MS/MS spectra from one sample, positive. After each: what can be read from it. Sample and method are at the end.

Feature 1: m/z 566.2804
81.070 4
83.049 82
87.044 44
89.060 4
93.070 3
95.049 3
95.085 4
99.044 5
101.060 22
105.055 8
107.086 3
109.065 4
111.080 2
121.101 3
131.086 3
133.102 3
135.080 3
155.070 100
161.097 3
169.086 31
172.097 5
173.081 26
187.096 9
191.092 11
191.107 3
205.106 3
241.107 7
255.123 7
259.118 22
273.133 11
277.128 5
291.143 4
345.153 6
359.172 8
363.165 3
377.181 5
C25H44NO13+; most likely C25H40O13 as [M+NH4]+. No structure assigned. Observed at 8.8 min.
Annotated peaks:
  m/z 377.181 C17H29O9+ (loss of C8H15NO4)
  m/z 291.143 C13H23O7+
  m/z 277.128 C12H21O7+
  m/z 273.133 C13H21O6+
  m/z 259.118 C12H19O6+
  m/z 255.123 C13H19O5+
  m/z 241.107 C12H17O5+
  m/z 191.092 C8H15O5+
  m/z 187.096 C9H15O4+
  m/z 173.081 C8H13O4+
  m/z 172.097 C8H14NO3+
  m/z 169.086 C9H13O3+
  m/z 155.070 C8H11O3+
  m/z 105.055 C4H9O3+
  m/z 101.060 C5H9O2+
  m/z 99.044 C5H7O2+
  m/z 87.044 C4H7O2+
  m/z 83.049 C5H7O+

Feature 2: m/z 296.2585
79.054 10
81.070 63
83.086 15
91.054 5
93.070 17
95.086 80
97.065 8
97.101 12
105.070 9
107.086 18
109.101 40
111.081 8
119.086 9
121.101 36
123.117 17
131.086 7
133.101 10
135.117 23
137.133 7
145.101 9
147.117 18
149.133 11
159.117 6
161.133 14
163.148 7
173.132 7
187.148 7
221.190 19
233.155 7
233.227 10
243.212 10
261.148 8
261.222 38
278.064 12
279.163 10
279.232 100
The ion is C18H34NO2+. Observed at 8.8 min.
Annotated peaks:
  m/z 279.232 C18H31O2+ (loss of NH3)
  m/z 261.222 C18H29O+ (loss of H2O + NH3)
  m/z 243.212 C18H27+ (loss of 2 H2O + NH3)
  m/z 233.227 C17H29+ (loss of CH5NO2)
  m/z 221.190 C15H25O+ (loss of C3H9NO)
  m/z 163.148 C12H19+ (loss of C6H15NO2)
  m/z 161.133 C12H17+ (loss of C6H17NO2)
  m/z 159.117 C12H15+ (loss of C6H19NO2)
  m/z 149.133 C11H17+ (loss of C7H17NO2)
  m/z 147.117 C11H15+ (loss of C7H19NO2)
  m/z 145.101 C11H13+ (loss of C7H21NO2)
  m/z 137.133 C10H17+ (loss of C8H17NO2)
  m/z 135.117 C10H15+ (loss of C8H19NO2)
  m/z 133.101 C10H13+ (loss of C8H21NO2)
  m/z 131.086 C10H11+ (loss of C8H23NO2)
  m/z 123.117 C9H15+ (loss of C9H19NO2)
  m/z 121.101 C9H13+ (loss of C9H21NO2)
  m/z 119.086 C9H11+ (loss of C9H23NO2)
  m/z 111.081 C7H11O+ (loss of C11H23NO)
  m/z 109.101 C8H13+ (loss of C10H21NO2)
  m/z 107.086 C8H11+ (loss of C10H23NO2)
  m/z 105.070 C8H9+ (loss of C10H25NO2)
  m/z 97.101 C7H13+ (loss of C11H21NO2)
  m/z 97.065 C6H9O+ (loss of C12H25NO)
  m/z 95.086 C7H11+
  m/z 93.070 C7H9+
  m/z 91.054 C7H7+
  m/z 83.086 C6H11+
  m/z 81.070 C6H9+
  m/z 79.054 C6H7+

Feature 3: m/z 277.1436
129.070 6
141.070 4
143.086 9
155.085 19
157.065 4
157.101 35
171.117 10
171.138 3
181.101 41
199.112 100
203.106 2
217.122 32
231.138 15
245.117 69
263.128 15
The ion is C16H21O4+. Observed at 8.8 min.
Annotated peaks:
  m/z 263.128 C15H19O4+ (loss of CH2)
  m/z 245.117 C15H17O3+ (loss of CH4O)
  m/z 231.138 C15H19O2+ (loss of CH2O2)
  m/z 217.122 C14H17O2+ (loss of C2H4O2)
  m/z 199.112 C14H15O+ (loss of C2H6O3)
  m/z 181.101 C14H13+ (loss of C2H8O4)
  m/z 171.117 C13H15+ (loss of C3H6O4)
  m/z 157.101 C12H13+ (loss of C4H8O4)
  m/z 155.085 C12H11+ (loss of C4H10O4)
  m/z 143.086 C11H11+ (loss of C5H10O4)
  m/z 141.070 C11H9+ (loss of C5H12O4)
  m/z 129.070 C10H9+ (loss of C6H12O4)

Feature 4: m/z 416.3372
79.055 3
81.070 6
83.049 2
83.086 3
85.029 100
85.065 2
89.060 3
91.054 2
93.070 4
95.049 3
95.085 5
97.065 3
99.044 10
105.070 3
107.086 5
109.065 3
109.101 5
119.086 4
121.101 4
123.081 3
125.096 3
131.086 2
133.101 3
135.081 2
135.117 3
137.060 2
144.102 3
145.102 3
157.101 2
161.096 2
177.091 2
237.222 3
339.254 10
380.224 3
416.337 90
CAR 16:0;O, C23H45NO5, [M+H]+; acylcarnitine by its class-specific fragments. The places of the oxygens and of any double bond are not determined. Observed at 8.8 min.
Annotated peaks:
  m/z 416.337 C23H46NO5+ (precursor)
  m/z 339.254 C20H35O4+ (loss of C3H11NO)
  m/z 121.101 C9H13+
  m/z 109.101 C8H13+
  m/z 107.086 C8H11+
  m/z 99.044 C5H7O2+
  m/z 95.085 C7H11+
  m/z 85.029 C4H5O2+
  m/z 81.070 C6H9+

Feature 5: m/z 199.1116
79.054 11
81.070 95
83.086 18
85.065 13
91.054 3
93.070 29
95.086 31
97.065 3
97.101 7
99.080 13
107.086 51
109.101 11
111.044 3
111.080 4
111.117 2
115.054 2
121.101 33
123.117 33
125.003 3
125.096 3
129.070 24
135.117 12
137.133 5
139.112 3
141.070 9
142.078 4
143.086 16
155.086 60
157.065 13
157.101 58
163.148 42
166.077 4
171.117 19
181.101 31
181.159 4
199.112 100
The ion is C14H15O+. Possibly an in-source product of scan 3. Observed at 8.8 min.
Annotated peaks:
  m/z 199.112 C14H15O+ (precursor)
  m/z 181.101 C14H13+ (loss of H2O)
  m/z 171.117 C13H15+ (loss of CO)
  m/z 157.101 C12H13+ (loss of C2H2O)
  m/z 157.065 C11H9O+ (loss of C3H6)
  m/z 155.086 C12H11+ (loss of C2H4O)
  m/z 143.086 C11H11+ (loss of C3H4O)
  m/z 141.070 C11H9+ (loss of C3H6O)
  m/z 129.070 C10H9+ (loss of C4H6O)
  m/z 107.086 C8H11+ (loss of C6H4O)
  m/z 99.080 C6H11O+ (loss of C8H4)
  m/z 95.086 C7H11+ (loss of C7H4O)
  m/z 93.070 C7H9+ (loss of C7H6O)
  m/z 85.065 C5H9O+ (loss of C9H6)
  m/z 83.086 C6H11+ (loss of C8H4O)
  m/z 81.070 C6H9+ (loss of C8H6O)
  m/z 79.054 C6H7+ (loss of C8H8O)

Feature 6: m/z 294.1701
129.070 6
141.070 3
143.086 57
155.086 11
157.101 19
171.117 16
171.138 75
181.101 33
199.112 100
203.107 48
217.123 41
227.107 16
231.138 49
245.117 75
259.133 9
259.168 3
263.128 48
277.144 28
C16H24NO4+; most likely C16H20O4 as [M+NH4]+. No structure assigned. Likely class: Prenol lipids. Observed at 8.8 min.
Annotated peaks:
  m/z 277.144 C16H21O4+ (loss of NH3)
  m/z 263.128 C15H19O4+ (loss of CH5N)
  m/z 259.133 C16H19O3+ (loss of H2O + NH3)
  m/z 245.117 C15H17O3+ (loss of CH7NO)
  m/z 231.138 C15H19O2+ (loss of CH5NO2)
  m/z 227.107 C15H15O2+ (loss of CH9NO2)
  m/z 217.123 C14H17O2+ (loss of C2H7NO2)
  m/z 203.107 C13H15O2+ (loss of C3H9NO2)
  m/z 199.112 C14H15O+ (loss of C2H9NO3)
  m/z 181.101 C14H13+ (loss of C2H11NO4)
  m/z 171.138 C10H19O2+ (loss of C6H5NO2)
  m/z 171.117 C13H15+ (loss of C3H9NO4)
  m/z 157.101 C12H13+ (loss of C4H11NO4)
  m/z 155.086 C12H11+ (loss of C4H13NO4)
  m/z 143.086 C11H11+ (loss of C5H13NO4)
  m/z 129.070 C10H9+ (loss of C6H15NO4)
Ranked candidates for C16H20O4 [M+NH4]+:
  C=C1C(=O)OC2C=C(C)CCC=C(C(=O)OC)CCC12: 7%
  C=C(CCC(=O)OC)C1=C(C)CC2OC(=O)C(=C)C2C1: 5%
  not listed: 88%

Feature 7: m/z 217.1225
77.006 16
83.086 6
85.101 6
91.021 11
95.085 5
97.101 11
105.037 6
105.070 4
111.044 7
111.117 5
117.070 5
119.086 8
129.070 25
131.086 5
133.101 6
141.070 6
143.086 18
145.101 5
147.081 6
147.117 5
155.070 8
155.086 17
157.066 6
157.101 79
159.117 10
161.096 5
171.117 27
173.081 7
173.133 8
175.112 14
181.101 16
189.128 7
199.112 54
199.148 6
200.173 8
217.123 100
The ion is C14H17O2+. Observed at 8.8 min.
Annotated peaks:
  m/z 217.123 C14H17O2+ (precursor)
  m/z 199.112 C14H15O+ (loss of H2O)
  m/z 189.128 C13H17O+ (loss of CO)
  m/z 181.101 C14H13+ (loss of 2 H2O)
  m/z 175.112 C12H15O+ (loss of C2H2O)
  m/z 173.133 C13H17+ (loss of CO2)
  m/z 171.117 C13H15+ (loss of CH2O2)
  m/z 161.096 C11H13O+ (loss of C3H4O)
  m/z 159.117 C12H15+ (loss of C2H2O2)
  m/z 157.101 C12H13+ (loss of C2H4O2)
  m/z 157.066 C11H9O+ (loss of C3H8O)
  m/z 155.086 C12H11+ (loss of C2H6O2)
  m/z 147.117 C11H15+ (loss of C3H2O2)
  m/z 147.081 C10H11O+ (loss of C4H6O)
  m/z 145.101 C11H13+ (loss of C3H4O2)
  m/z 143.086 C11H11+ (loss of C3H6O2)
  m/z 141.070 C11H9+ (loss of C3H8O2)
  m/z 133.101 C10H13+ (loss of C4H4O2)
  m/z 131.086 C10H11+ (loss of C4H6O2)
  m/z 129.070 C10H9+ (loss of C4H8O2)
  m/z 119.086 C9H11+ (loss of C5H6O2)
  m/z 117.070 C9H9+ (loss of C5H8O2)
  m/z 111.044 C6H7O2+ (loss of C8H10)
  m/z 105.070 C8H9+ (loss of C6H8O2)
  m/z 97.101 C7H13+ (loss of C7H4O2)
  m/z 95.085 C7H11+ (loss of C7H6O2)
  m/z 85.101 C6H13+ (loss of C8H4O2)
  m/z 83.086 C6H11+ (loss of C8H6O2)

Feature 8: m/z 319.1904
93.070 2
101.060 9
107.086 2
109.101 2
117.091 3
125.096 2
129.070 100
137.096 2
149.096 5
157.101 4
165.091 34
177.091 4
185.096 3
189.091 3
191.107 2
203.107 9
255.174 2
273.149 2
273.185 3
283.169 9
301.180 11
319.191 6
The ion is C19H27O4+. Observed at 8.8 min.
Annotated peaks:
  m/z 319.191 C19H27O4+ (precursor)
  m/z 301.180 C19H25O3+ (loss of H2O)
  m/z 283.169 C19H23O2+ (loss of 2 H2O)
  m/z 203.107 C13H15O2+ (loss of C6H12O2)
  m/z 165.091 C10H13O2+ (loss of C9H14O2)
  m/z 157.101 C12H13+ (loss of C7H14O4)
  m/z 149.096 C10H13O+ (loss of C9H14O3)
  m/z 129.070 C10H9+ (loss of C9H18O4)
  m/z 101.060 C5H9O2+

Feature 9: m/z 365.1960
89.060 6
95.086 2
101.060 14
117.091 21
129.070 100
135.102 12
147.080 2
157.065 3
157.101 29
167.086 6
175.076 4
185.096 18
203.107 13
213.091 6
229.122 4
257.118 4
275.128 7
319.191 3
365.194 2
C20H29O6+; most likely C20H28O6 as [M+H]+. No structure assigned. Observed at 8.9 min.
Annotated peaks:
  m/z 365.194 C20H29O6+ (precursor)
  m/z 275.128 C16H19O4+ (loss of C4H10O2)
  m/z 203.107 C13H15O2+ (loss of C7H14O4)
  m/z 185.096 C13H13O+ (loss of C7H16O5)
  m/z 167.086 C13H11+ (loss of C7H18O6)
  m/z 157.101 C12H13+
  m/z 135.102 C6H15O3+
  m/z 129.070 C10H9+
  m/z 117.091 C6H13O2+
  m/z 101.060 C5H9O2+
  m/z 89.060 C4H9O2+

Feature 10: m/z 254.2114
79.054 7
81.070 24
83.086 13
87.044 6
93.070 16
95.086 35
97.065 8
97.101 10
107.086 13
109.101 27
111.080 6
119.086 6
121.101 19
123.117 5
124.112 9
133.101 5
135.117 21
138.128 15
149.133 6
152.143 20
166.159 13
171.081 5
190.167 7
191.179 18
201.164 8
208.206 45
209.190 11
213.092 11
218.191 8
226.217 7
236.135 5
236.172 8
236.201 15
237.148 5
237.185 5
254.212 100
The ion is C15H28NO2+. Observed at 8.9 min.
Annotated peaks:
  m/z 254.212 C15H28NO2+ (precursor)
  m/z 237.185 C15H25O2+ (loss of NH3)
  m/z 236.201 C15H26NO+ (loss of H2O)
  m/z 226.217 C14H28NO+ (loss of CO)
  m/z 218.191 C15H24N+ (loss of 2 H2O)
  m/z 209.190 C14H25O+ (loss of CH3NO)
  m/z 208.206 C14H26N+ (loss of CH2O2)
  m/z 201.164 C15H21+ (loss of 2 H2O + NH3)
  m/z 191.179 C14H23+ (loss of CH5NO2)
  m/z 166.159 C11H20N+ (loss of C4H8O2)
  m/z 152.143 C10H18N+ (loss of C5H10O2)
  m/z 149.133 C11H17+ (loss of C4H11NO2)
  m/z 138.128 C9H16N+ (loss of C6H12O2)
  m/z 135.117 C10H15+ (loss of C5H13NO2)
  m/z 133.101 C10H13+ (loss of C5H15NO2)
  m/z 124.112 C8H14N+ (loss of C7H14O2)
  m/z 123.117 C9H15+ (loss of C6H13NO2)
  m/z 121.101 C9H13+ (loss of C6H15NO2)
  m/z 119.086 C9H11+ (loss of C6H17NO2)
  m/z 111.080 C7H11O+ (loss of C8H17NO)
  m/z 109.101 C8H13+ (loss of C7H15NO2)
  m/z 107.086 C8H11+ (loss of C7H17NO2)
  m/z 97.101 C7H13+ (loss of C8H15NO2)
  m/z 97.065 C6H9O+ (loss of C9H19NO)
  m/z 95.086 C7H11+ (loss of C8H17NO2)
  m/z 93.070 C7H9+ (loss of C8H19NO2)
  m/z 87.044 C4H7O2+ (loss of C11H21N)
  m/z 83.086 C6H11+ (loss of C9H17NO2)
  m/z 81.070 C6H9+ (loss of C9H19NO2)
  m/z 79.054 C6H7+ (loss of C9H21NO2)

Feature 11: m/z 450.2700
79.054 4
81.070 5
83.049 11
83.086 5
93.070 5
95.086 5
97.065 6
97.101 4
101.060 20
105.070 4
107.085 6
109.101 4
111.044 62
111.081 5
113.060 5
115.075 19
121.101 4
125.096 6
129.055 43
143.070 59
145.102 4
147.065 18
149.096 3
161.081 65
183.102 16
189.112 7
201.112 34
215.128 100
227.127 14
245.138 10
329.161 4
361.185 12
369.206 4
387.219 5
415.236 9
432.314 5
C21H40NO9+; most likely C21H36O9 as [M+NH4]+. No structure assigned. Observed at 8.9 min.
Annotated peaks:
  m/z 361.185 C17H29O8+ (loss of C4H11NO)
  m/z 245.138 C12H21O5+
  m/z 227.127 C12H19O4+
  m/z 215.128 C11H19O4+
  m/z 201.112 C10H17O4+
  m/z 189.112 C9H17O4+
  m/z 183.102 C10H15O3+
  m/z 161.081 C7H13O4+
  m/z 147.065 C6H11O4+
  m/z 143.070 C7H11O3+
  m/z 129.055 C6H9O3+
  m/z 125.096 C8H13O+
  m/z 115.075 C6H11O2+
  m/z 113.060 C6H9O2+
  m/z 111.081 C7H11O+
  m/z 111.044 C6H7O2+
  m/z 109.101 C8H13+
  m/z 107.085 C8H11+
  m/z 101.060 C5H9O2+
  m/z 97.065 C6H9O+
  m/z 95.086 C7H11+
  m/z 93.070 C7H9+
  m/z 83.086 C6H11+
  m/z 83.049 C5H7O+
  m/z 81.070 C6H9+
  m/z 79.054 C6H7+

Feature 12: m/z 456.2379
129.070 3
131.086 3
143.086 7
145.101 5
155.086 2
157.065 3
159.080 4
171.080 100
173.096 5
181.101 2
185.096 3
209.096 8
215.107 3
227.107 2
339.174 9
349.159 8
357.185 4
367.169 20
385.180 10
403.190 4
C26H34NO6+; most likely C26H30O6 as [M+NH4]+. No structure assigned. Observed at 8.9 min.
Annotated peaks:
  m/z 385.180 C26H25O3+ (loss of H9NO3)
  m/z 367.169 C26H23O2+ (loss of H11NO4)
  m/z 339.174 C25H23O+ (loss of CH11NO5)
  m/z 209.096 C15H13O+
  m/z 173.096 C12H13O+
  m/z 171.080 C12H11O+
  m/z 159.080 C11H11O+
  m/z 145.101 C11H13+
  m/z 143.086 C11H11+

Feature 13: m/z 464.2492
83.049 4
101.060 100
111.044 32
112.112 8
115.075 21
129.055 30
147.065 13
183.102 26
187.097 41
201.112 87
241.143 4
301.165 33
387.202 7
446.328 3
The ion is C21H38NO10+. Observed at 9.0 min.
Annotated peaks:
  m/z 387.202 C19H31O8+ (loss of C2H7NO2)
  m/z 301.165 C15H25O6+ (loss of C6H13NO4)
  m/z 241.143 C13H21O4+
  m/z 201.112 C10H17O4+
  m/z 187.097 C9H15O4+
  m/z 183.102 C10H15O3+
  m/z 147.065 C6H11O4+
  m/z 129.055 C6H9O3+
  m/z 115.075 C6H11O2+
  m/z 111.044 C6H7O2+
  m/z 101.060 C5H9O2+

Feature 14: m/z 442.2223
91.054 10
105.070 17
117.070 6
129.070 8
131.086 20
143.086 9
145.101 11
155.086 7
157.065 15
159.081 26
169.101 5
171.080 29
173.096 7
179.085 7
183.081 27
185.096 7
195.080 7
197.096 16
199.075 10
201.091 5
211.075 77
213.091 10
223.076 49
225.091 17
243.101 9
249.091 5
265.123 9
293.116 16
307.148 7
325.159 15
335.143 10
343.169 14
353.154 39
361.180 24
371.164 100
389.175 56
C25H32NO6+; most likely C25H28O6 as [M+NH4]+. No structure assigned. Observed at 9.0 min.
Annotated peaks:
  m/z 389.175 C25H25O4+ (loss of 2 H2O + NH3)
  m/z 371.164 C25H23O3+ (loss of H9NO3)
  m/z 361.180 C24H25O3+ (loss of CH7NO3)
  m/z 353.154 C25H21O2+ (loss of H11NO4)
  m/z 343.169 C24H23O2+ (loss of CH9NO4)
  m/z 325.159 C24H21O+ (loss of CH11NO5)
  m/z 307.148 C24H19+ (loss of CH13NO6)
  m/z 265.123 C18H17O2+ (loss of C7H15NO4)
  m/z 249.091 C17H13O2+ (loss of C8H19NO4)
  m/z 243.101 C15H15O3+ (loss of C10H17NO3)
  m/z 225.091 C15H13O2+
  m/z 223.076 C15H11O2+
  m/z 213.091 C14H13O2+
  m/z 211.075 C14H11O2+
  m/z 201.091 C13H13O2+
  m/z 199.075 C13H11O2+
  m/z 197.096 C14H13O+
  m/z 195.080 C14H11O+
  m/z 185.096 C13H13O+
  m/z 183.081 C13H11O+
  m/z 179.085 C14H11+
  m/z 173.096 C12H13O+
  m/z 171.080 C12H11O+
  m/z 169.101 C13H13+
  m/z 159.081 C11H11O+
  m/z 157.065 C11H9O+
  m/z 155.086 C12H11+
  m/z 145.101 C11H13+
  m/z 143.086 C11H11+
  m/z 131.086 C10H11+
  m/z 129.070 C10H9+
  m/z 117.070 C9H9+
  m/z 105.070 C8H9+
  m/z 91.054 C7H7+

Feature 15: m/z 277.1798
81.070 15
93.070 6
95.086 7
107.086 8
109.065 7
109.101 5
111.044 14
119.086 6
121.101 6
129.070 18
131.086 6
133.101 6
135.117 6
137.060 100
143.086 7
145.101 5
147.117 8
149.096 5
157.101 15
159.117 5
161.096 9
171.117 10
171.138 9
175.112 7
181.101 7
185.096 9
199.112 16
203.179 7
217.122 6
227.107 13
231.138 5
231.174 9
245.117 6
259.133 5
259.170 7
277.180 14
The ion is C17H25O3+. Observed at 9.0 min.
Annotated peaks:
  m/z 277.180 C17H25O3+ (precursor)
  m/z 259.170 C17H23O2+ (loss of H2O)
  m/z 231.174 C16H23O+ (loss of CH2O2)
  m/z 231.138 C15H19O2+ (loss of C2H6O)
  m/z 217.122 C14H17O2+ (loss of C3H8O)
  m/z 203.179 C15H23+ (loss of C2H2O3)
  m/z 199.112 C14H15O+ (loss of C3H10O2)
  m/z 181.101 C14H13+ (loss of C3H12O3)
  m/z 175.112 C12H15O+ (loss of C5H10O2)
  m/z 171.138 C10H19O2+ (loss of C7H6O)
  m/z 171.117 C13H15+ (loss of C4H10O3)
  m/z 161.096 C11H13O+ (loss of C6H12O2)
  m/z 159.117 C12H15+ (loss of C5H10O3)
  m/z 157.101 C12H13+ (loss of C5H12O3)
  m/z 149.096 C10H13O+ (loss of C7H12O2)
  m/z 147.117 C11H15+ (loss of C6H10O3)
  m/z 145.101 C11H13+ (loss of C6H12O3)
  m/z 143.086 C11H11+ (loss of C6H14O3)
  m/z 137.060 C8H9O2+ (loss of C9H16O)
  m/z 135.117 C10H15+ (loss of C7H10O3)
  m/z 133.101 C10H13+ (loss of C7H12O3)
  m/z 131.086 C10H11+ (loss of C7H14O3)
  m/z 129.070 C10H9+ (loss of C7H16O3)
  m/z 121.101 C9H13+ (loss of C8H12O3)
  m/z 119.086 C9H11+ (loss of C8H14O3)
  m/z 111.044 C6H7O2+ (loss of C11H18O)
  m/z 109.101 C8H13+ (loss of C9H12O3)
  m/z 109.065 C7H9O+ (loss of C10H16O2)
  m/z 107.086 C8H11+ (loss of C9H14O3)
  m/z 95.086 C7H11+ (loss of C10H14O3)
  m/z 93.070 C7H9+ (loss of C10H16O3)
  m/z 81.070 C6H9+ (loss of C11H16O3)

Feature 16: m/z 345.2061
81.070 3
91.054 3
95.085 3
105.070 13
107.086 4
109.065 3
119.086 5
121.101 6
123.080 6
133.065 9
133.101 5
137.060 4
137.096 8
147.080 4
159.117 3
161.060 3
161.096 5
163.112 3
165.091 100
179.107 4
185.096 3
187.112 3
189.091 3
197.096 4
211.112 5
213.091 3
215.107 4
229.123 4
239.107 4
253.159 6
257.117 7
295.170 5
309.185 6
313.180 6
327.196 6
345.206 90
The ion is C21H29O4+. Observed at 9.0 min.
Annotated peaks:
  m/z 345.206 C21H29O4+ (precursor)
  m/z 327.196 C21H27O3+ (loss of H2O)
  m/z 313.180 C20H25O3+ (loss of CH4O)
  m/z 309.185 C21H25O2+ (loss of 2 H2O)
  m/z 295.170 C20H23O2+ (loss of CH6O2)
  m/z 257.117 C16H17O3+ (loss of C5H12O)
  m/z 253.159 C18H21O+ (loss of C3H8O3)
  m/z 215.107 C14H15O2+ (loss of C7H14O2)
  m/z 211.112 C15H15O+ (loss of C6H14O3)
  m/z 179.107 C11H15O2+ (loss of C10H14O2)
  m/z 165.091 C10H13O2+ (loss of C11H16O2)
  m/z 161.096 C11H13O+ (loss of C10H16O3)
  m/z 137.096 C9H13O+
  m/z 133.101 C10H13+
  m/z 133.065 C9H9O+
  m/z 123.080 C8H11O+
  m/z 121.101 C9H13+
  m/z 119.086 C9H11+
  m/z 105.070 C8H9+

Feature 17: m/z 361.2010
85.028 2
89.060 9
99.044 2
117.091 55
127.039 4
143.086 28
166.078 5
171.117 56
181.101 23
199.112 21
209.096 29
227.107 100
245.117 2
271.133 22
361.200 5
The ion is C21H29O5+. Observed at 9.0 min.
Annotated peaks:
  m/z 361.200 C21H29O5+ (precursor)
  m/z 271.133 C17H19O3+ (loss of C4H10O2)
  m/z 227.107 C15H15O2+ (loss of C6H14O3)
  m/z 199.112 C14H15O+ (loss of C7H14O4)
  m/z 181.101 C14H13+ (loss of C7H16O5)
  m/z 171.117 C13H15+ (loss of C8H14O5)
  m/z 143.086 C11H11+
  m/z 127.039 C6H7O3+
  m/z 117.091 C6H13O2+

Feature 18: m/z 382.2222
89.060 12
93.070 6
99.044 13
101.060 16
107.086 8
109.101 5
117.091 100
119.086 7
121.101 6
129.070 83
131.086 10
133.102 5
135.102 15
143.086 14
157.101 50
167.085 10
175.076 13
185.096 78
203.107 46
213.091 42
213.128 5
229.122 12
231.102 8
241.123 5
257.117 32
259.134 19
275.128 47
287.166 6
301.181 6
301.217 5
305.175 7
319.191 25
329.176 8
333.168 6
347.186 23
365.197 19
C20H32NO6+; most likely C20H28O6 as [M+NH4]+. No structure assigned. Observed at 9.1 min.
Annotated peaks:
  m/z 365.197 C20H29O6+ (loss of NH3)
  m/z 347.186 C20H27O5+ (loss of H2O + NH3)
  m/z 319.191 C19H27O4+ (loss of CH5NO2)
  m/z 305.175 C18H25O4+ (loss of C2H7NO2)
  m/z 203.107 C13H15O2+ (loss of C7H17NO4)
  m/z 185.096 C13H13O+ (loss of C7H19NO5)
  m/z 175.076 C11H11O2+
  m/z 167.085 C13H11+
  m/z 157.101 C12H13+
  m/z 143.086 C11H11+
  m/z 135.102 C6H15O3+
  m/z 133.102 C10H13+
  m/z 131.086 C10H11+
  m/z 129.070 C10H9+
  m/z 121.101 C9H13+
  m/z 119.086 C9H11+
  m/z 117.091 C6H13O2+
  m/z 109.101 C8H13+
  m/z 107.086 C8H11+
  m/z 101.060 C5H9O2+
  m/z 99.044 C5H7O2+
  m/z 93.070 C7H9+
  m/z 89.060 C4H9O2+

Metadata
Source given for the study: environmental samples
MS platform: Q Exactive
Study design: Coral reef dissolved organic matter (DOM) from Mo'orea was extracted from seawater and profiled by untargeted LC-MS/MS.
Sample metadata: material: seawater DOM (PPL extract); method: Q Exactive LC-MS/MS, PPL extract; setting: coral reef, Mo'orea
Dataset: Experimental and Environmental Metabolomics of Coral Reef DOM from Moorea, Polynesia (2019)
